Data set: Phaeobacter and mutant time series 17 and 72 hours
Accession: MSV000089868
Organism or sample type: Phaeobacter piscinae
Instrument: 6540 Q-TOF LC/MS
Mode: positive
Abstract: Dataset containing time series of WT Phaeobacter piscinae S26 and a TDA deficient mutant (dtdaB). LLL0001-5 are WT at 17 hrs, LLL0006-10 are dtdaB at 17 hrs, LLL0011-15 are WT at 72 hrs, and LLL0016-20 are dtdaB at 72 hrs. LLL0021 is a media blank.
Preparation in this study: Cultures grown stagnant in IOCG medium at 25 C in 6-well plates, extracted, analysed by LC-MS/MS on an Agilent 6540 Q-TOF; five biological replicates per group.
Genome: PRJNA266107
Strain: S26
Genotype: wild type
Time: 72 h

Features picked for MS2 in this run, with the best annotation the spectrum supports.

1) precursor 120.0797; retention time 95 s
+ [0-5%] at m/z 42.0322, 51.0229 [C4H3+ (loss of C4H7N)], 102.0465.
++ [5-25%] at m/z 91.0544 [C7H7+ (loss of CH3N)], 93.0703 [C7H9+ (loss of HCN)].
+++ [25-60%] at m/z 77.0384 [C6H5+ (loss of C2H5N)], 120.0800 [precursor].
++++ [60-100%] at m/z 103.0546 [C8H7+ (loss of NH3)].
Best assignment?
The ion is C8H10N+.

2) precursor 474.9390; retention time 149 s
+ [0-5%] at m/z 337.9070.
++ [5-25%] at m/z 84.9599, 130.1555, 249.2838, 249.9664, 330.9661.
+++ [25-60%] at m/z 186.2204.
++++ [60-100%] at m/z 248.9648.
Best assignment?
No confident match or formula.

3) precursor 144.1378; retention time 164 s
++ [5-25%] at m/z 43.0533 [C3H7+ (loss of C5H11NO)], 91.0547, 97.9904, 114.9507.
+++ [25-60%] at m/z 43.0175 [C2H3O+ (loss of C6H15N)], 46.0284 [CH4NO+ (loss of C7H14)], 55.0540 [C4H7+ (loss of C4H11NO)], 67.0543 [C5H7+ (loss of C3H11NO)], 71.0488 [C4H7O+ (loss of C4H11N)], 84.9596, 104.0085, 109.1016 [C8H13+ (loss of H2O + NH3)].
++++ [60-100%] at m/z 69.0700 [C5H9+ (loss of C3H9NO)], 144.1385 [precursor].
What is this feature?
C8H18NO+; most likely C8H17NO as [M+H]+. No structure assigned.
Structure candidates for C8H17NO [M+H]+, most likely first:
  Pseudoconhydrine, CCCC1CCC(O)CN1 (9%)
  8-aminooctan-2-one, CC(=O)CCCCCCN (5%)
  other (86%)

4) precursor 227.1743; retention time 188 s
+ [0-5%] at m/z 57.0568, 98.0959, 114.0912 [C6H12NO+ (loss of C6H11NO)], 126.0936, 167.9685, 182.9942.
++ [5-25%] at m/z 154.1591 [C10H20N+ (loss of C2H3NO2)], 182.1543 [C11H20NO+ (loss of CH3NO)].
+++ [25-60%] at m/z 86.0958 [C5H12N+ (loss of C7H11NO2)], 199.1804 [C11H23N2O+ (loss of CO)].
++++ [60-100%] at m/z 227.1755 [precursor].
Best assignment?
The ion is C12H23N2O2+.

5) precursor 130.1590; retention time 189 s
++ [5-25%] at m/z 71.0854 [C5H11+ (loss of C3H9N)].
+++ [25-60%] at m/z 41.0383 [C3H5+ (loss of C5H15N)], 57.0700 [C4H9+ (loss of C4H11N)].
++++ [60-100%] at m/z 43.0539 [C3H7+ (loss of C5H13N)].
What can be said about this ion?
The ion is C8H20N+.
